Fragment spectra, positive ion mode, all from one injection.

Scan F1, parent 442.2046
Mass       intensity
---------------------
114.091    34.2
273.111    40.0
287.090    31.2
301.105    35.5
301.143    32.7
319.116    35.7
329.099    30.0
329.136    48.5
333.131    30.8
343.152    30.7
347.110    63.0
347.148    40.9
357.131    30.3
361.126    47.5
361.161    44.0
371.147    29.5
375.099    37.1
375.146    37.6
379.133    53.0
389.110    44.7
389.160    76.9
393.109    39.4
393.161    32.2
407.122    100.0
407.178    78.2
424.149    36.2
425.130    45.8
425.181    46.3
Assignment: No annotation. tR 292 s.

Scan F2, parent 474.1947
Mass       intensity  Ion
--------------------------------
59.049     26.8       C3H7O+
117.054    49.6       C5H9O3+
227.106    25.0       C15H15O2+
259.095    26.4       C15H15O4+
277.106    28.0       C15H17O5+
287.090    25.7
301.106    43.4
315.121    41.7       C18H19O5+
319.116    35.3
329.100    37.1       C18H17O6+
329.136    25.7       C19H21O5+
333.095    29.5
333.131    41.1       C18H21O6+
343.115    35.4       C19H19O6+
347.110    47.6       C18H19O7+
347.147    30.4       C19H23O6+
361.125    66.5
365.121    42.2       C18H21O8+
375.142    34.6       C20H23O7+
379.135    71.8
389.116    41.1
393.153    59.5       C20H25O8+
397.147    36.0       C19H25O9+
407.131    75.2       C20H23O9+
411.161    36.8       C20H27O9+
421.141    74.0
425.147    38.9
439.157    100.0      C21H27O10+
Assignment: The ion is C21H32NO11+. (p = 0.95). tR 300 s.

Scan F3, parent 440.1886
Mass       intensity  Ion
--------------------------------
153.054    22.0       C8H9O3+
241.121    15.4       C16H17O2+
257.116    17.7       C16H17O3+
271.132    18.6       C17H19O3+
283.131    17.4       C18H19O3+
285.110    19.3
299.125    24.0       C18H19O4+
313.105    17.6       C18H17O5+
313.141    19.7       C19H21O4+
317.136    26.2       C18H21O5+
327.121    32.0       C19H19O5+
331.115    15.4       C18H19O6+
331.153    17.0       C19H23O5+
341.136    24.2       C20H21O5+
345.131    34.7       C19H21O6+
359.146    37.9       C20H23O6+
359.183    14.8
363.142    28.7       C19H23O7+
373.126    28.0       C20H21O7+
377.157    41.0       C20H25O7+
387.138    43.5
387.179    17.7
391.139    27.5
405.114    14.5
405.152    100.0      C21H25O8+
408.166    17.6
422.180    23.0
423.164    59.8
Assignment: Ion C21H30NO9+, likely [M+NH4]+ of C21H26O9; structure open. (p = 0.95). tR 302 s.

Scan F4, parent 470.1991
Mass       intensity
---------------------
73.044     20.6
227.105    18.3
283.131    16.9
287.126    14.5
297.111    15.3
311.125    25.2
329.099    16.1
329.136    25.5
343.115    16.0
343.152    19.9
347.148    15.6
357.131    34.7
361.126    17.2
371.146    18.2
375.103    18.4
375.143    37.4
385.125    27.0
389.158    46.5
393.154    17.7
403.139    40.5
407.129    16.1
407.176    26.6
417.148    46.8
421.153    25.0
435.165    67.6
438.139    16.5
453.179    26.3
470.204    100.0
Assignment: Not annotated. tR 303 s.

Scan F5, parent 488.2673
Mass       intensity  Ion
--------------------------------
59.049     18.9       C3H7O+
117.054    100.0      C5H9O3+
161.080    10.7       C7H13O4+
488.272    4.5        C20H42NO12+ (precursor)
Assignment: Ion C20H42NO12+, likely [M+NH4]+ of C20H38O12; structure open. (p = 0.94). tR 305 s.
Candidates for C20H38O12 [M+NH4]+, with the chance of each: 46% COC(=O)COCCOCCOCCOCCOCCOCCOCCOCC(=O)OC; 8% O=C(O)CCOCCOCCOCCOCCOCCOCCOCCOCCC(=O)O; 46% something else

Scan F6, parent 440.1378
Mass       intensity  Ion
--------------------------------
61.028     11.1       C2H5O2+
71.012     6.7        C3H3O2+
103.038    100.0      C4H7O3+
113.023    53.7       C5H5O3+
131.033    34.0       C5H7O4+
163.059    29.8       C6H11O5+
243.048    15.0       C10H11O7+
261.058    5.5        C10H13O8+
293.085    4.2        C11H17O9+
405.149    4.2
Assignment: Ion C16H26NO13+, likely [M+NH4]+ of C16H22O13; structure open. (p = 0.90). tR 324 s.

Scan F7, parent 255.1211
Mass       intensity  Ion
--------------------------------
107.049    15.3
107.085    3.1
115.038    4.4
121.064    14.6       C8H9O+
135.080    7.5        C9H11O+
145.064    4.3
149.059    100.0      C9H9O2+
163.074    26.7       C10H11O2+
177.090    5.6        C11H13O2+
181.085    42.2       C10H13O3+
191.069    19.0       C11H11O3+
195.100    9.8        C11H15O3+
205.085    13.6       C12H13O3+
223.095    87.6       C12H15O4+
Assignment: Level 3: related to the [M+H]+ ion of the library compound, COC(=O)CC(CC(=O)OC)c1ccc(OC)c(OC)c1, with -C2H2O (-42.0106 Da). 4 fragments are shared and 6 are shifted. That gives C13H18O5 ([M+H]+). The formula is firmer than the structure. tR 324 s.

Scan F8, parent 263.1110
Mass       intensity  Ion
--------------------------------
101.023    5.7        C4H5O3+
105.018    3.6
115.038    7.7        C5H7O3+
129.017    7.9        C5H5O4+
133.049    11.0       C5H9O4+
139.002    3.7
143.033    26.5       C6H7O4+
157.049    100.0      C7H9O4+
189.074    4.2        C8H13O5+
203.106    3.3
Assignment: Ion C11H19O7+, likely [M+H]+ of C11H18O7; structure open. (p = 0.98). tR 327 s.

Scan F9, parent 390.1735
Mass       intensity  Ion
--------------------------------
153.054    12.9       C8H9O3+
155.070    13.9       C8H11O3+
165.091    13.0       C10H13O2+
169.085    17.7       C9H13O3+
181.085    13.6       C10H13O3+
193.086    15.1       C11H13O3+
203.069    15.7       C12H11O3+
204.174    29.8       C14H22N+
207.101    13.0       C12H15O3+
217.085    14.2
221.080    16.5
231.065    12.7
234.147    100.0      C14H20NO2+
235.094    21.4
245.080    14.7       C14H13O4+
263.089    31.3       C14H15O5+
277.107    20.0
281.101    21.2
291.085    17.0       C15H15O6+
295.117    37.6       C15H19O6+
309.096    20.9
313.126    27.2       C15H21O7+
323.111    31.6       C16H19O7+
323.147    17.1
327.142    16.0       C16H23O7+
341.121    28.6       C16H21O8+
355.135    39.7
373.148    12.9       C17H25O9+
Assignment: The ion is C17H28NO9+. (p = 0.91). tR 339 s.

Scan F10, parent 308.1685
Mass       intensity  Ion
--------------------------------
59.049     24.5       C3H7O+
69.033     100.0      C4H5O+
87.044     47.9       C4H7O2+
101.059    75.4       C5H9O2+
105.054    3.9
115.038    41.4       C5H7O3+
119.070    60.7       C5H11O3+
155.069    30.5       C8H11O3+
159.064    20.5       C7H11O4+
173.080    34.3       C8H13O4+
187.095    10.6       C9H15O4+
205.106    24.1       C9H17O5+
234.113    3.3
248.094    3.3
248.126    7.7
276.087    5.0
276.122    8.6
290.140    6.2
290.176    3.1
Assignment: Ion C13H26NO7+, likely [M+NH4]+ of C13H22O7; structure open. (p = 0.97). tR 349 s.
Candidates for C13H22O7 [M+NH4]+, with the chance of each: 46% COC(=O)CC(C)OC(=O)CC(C)OC(=O)CC(C)O; 54% something else

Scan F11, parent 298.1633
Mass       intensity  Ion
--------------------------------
99.043     14.2       C5H7O2+
109.064    5.9        C7H9O+
111.043    5.0        C6H7O2+
135.080    6.5        C9H11O+
137.059    5.4        C8H9O2+
151.075    9.8        C9H11O2+
175.111    5.2        C12H15O+
189.127    4.4        C13H17O+
193.121    4.5        C12H17O2+
194.117    7.6        C11H16NO2+
203.069    5.6        C12H11O3+
203.105    7.7        C13H15O2+
206.116    4.3        C12H16NO2+
217.121    23.5       C14H17O2+
221.116    8.1        C13H17O3+
224.126    11.6       C12H18NO3+
234.111    5.5        C13H16NO3+
235.132    24.1       C14H19O3+
238.107    5.7        C12H16NO4+
238.143    7.1        C13H20NO3+
249.111    6.5        C14H17O4+
257.068    7.4
263.126    51.1       C15H19O4+
266.105    5.9
266.137    23.5       C14H20NO4+
280.154    6.0
281.137    100.0      C15H21O5+
298.167    9.6
Assignment: The ion is C15H24NO5+. (p = 1.00). tR 355 s.

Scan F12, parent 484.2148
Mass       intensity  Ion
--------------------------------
123.080    29.3       C8H11O+
269.116    29.1
283.131    29.1
285.112    27.0
287.126    28.8       C17H19O4+
297.110    26.3
301.141    29.9       C18H21O4+
311.126    36.6
315.121    30.2
329.136    37.5
339.121    29.8       C20H19O5+
343.153    48.1       C20H23O5+
353.136    26.8       C21H21O5+
357.131    38.2       C20H21O6+
357.168    29.7       C21H25O5+
371.148    62.4       C21H23O6+
375.143    38.3       C20H23O7+
389.119    35.0
389.160    69.9
399.140    45.9       C22H23O7+
403.176    44.4
407.167    29.7       C21H27O8+
417.152    88.3       C22H25O8+
421.184    30.7       C22H29O8+
431.162    43.1
435.165    70.7
449.179    100.0      C23H29O9+
467.194    60.5
Assignment: The ion is C23H34NO10+. (p = 1.00). tR 358 s.

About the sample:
Source given for the study: environmental samples
Material: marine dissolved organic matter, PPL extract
Method: laboratory 30
Extract: PPL solid-phase extraction
Data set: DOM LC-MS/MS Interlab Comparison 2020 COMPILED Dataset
